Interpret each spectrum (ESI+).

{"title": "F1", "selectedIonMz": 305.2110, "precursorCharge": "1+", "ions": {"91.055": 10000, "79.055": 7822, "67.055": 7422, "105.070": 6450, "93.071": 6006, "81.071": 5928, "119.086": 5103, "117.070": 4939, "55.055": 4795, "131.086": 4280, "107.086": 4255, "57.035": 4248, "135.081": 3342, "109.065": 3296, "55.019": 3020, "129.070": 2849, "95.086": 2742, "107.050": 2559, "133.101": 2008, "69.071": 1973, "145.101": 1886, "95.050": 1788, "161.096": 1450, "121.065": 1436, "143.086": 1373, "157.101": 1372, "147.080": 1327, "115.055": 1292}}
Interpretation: Ion formula C19H29O3+; adduct and structure open. tR 509 s.
Peak formulas, by exact mass: 157.101: C12H13+; 147.080: C10H11O+; 145.101: C11H13+; 143.086: C11H11+; 135.081: C9H11O+; 133.101: C10H13+; 131.086: C10H11+; 129.070: C10H9+; 121.065: C8H9O+; 119.086: C9H11+; 117.070: C9H9+; 115.055: C9H7+; 109.065: C7H9O+; 107.086: C8H11+; 107.050: C7H7O+; 105.070: C8H9+; 95.086: C7H11+; 95.050: C6H7O+; 93.071: C7H9+; 91.055: C7H7+; 81.071: C6H9+; 79.055: C6H7+; 69.071: C5H9+; 67.055: C5H7+; 57.035: C3H5O+; 55.055: C4H7+; 55.019: C3H3O+

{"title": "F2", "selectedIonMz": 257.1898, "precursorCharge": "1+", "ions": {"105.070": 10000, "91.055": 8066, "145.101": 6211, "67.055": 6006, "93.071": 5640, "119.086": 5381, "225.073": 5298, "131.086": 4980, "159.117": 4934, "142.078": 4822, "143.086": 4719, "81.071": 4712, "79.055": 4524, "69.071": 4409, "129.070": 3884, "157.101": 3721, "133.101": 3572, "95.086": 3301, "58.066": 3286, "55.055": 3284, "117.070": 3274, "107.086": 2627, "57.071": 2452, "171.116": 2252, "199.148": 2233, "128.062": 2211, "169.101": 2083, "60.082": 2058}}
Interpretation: Ion formula C18H25O+; adduct and structure open. This ion alone may not settle the call. tR 510 s.
Peak formulas, by exact mass: 199.148: C15H19+ (C3H6O lost); 169.101: C13H13+ (C5H12O lost); 159.117: C12H15+ (C6H10O lost); 145.101: C11H13+; 143.086: C11H11+; 142.078: C11H10+•; 133.101: C10H13+; 131.086: C10H11+; 129.070: C10H9+; 128.062: C10H8+•; 119.086: C9H11+; 117.070: C9H9+; 107.086: C8H11+; 105.070: C8H9+; 95.086: C7H11+; 93.071: C7H9+; 91.055: C7H7+; 81.071: C6H9+; 79.055: C6H7+; 69.071: C5H9+; 67.055: C5H7+; 57.071: C4H9+; 55.055: C4H7+

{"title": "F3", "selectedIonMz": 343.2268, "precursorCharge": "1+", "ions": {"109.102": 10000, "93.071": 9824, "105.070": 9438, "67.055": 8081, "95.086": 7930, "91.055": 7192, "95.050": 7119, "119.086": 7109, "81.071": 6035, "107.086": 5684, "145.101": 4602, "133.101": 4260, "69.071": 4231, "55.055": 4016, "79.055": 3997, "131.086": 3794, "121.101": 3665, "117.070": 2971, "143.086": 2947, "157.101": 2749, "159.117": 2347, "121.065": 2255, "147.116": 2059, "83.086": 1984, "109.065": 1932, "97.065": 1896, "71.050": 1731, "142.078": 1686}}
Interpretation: Ion formula C22H31O3+; adduct and structure open. tR 511 s.
Peak formulas, by exact mass: 157.101: C12H13+; 143.086: C11H11+; 142.078: C11H10+•; 133.101: C10H13+; 131.086: C10H11+; 121.101: C9H13+; 121.065: C8H9O+; 119.086: C9H11+; 117.070: C9H9+; 109.102: C8H13+; 109.065: C7H9O+; 107.086: C8H11+; 105.070: C8H9+; 97.065: C6H9O+; 95.086: C7H11+; 95.050: C6H7O+; 93.071: C7H9+; 91.055: C7H7+; 83.086: C6H11+; 81.071: C6H9+; 79.055: C6H7+; 71.050: C4H7O+; 69.071: C5H9+; 67.055: C5H7+; 55.055: C4H7+

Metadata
Source: Desmonostoc muscorum
MS platform: Q Exactive Focus
Preparation in this study: SPE fractionation with n-hexane, ethyl acetate and methanol; analysed on a Q Exactive Focus.
Strain: LEGE 12446
Material: cyanobacterial biomass extract
Method: Q Exactive Focus
Dataset: Desmonostoc muscorum LEGE 12446
MassIVE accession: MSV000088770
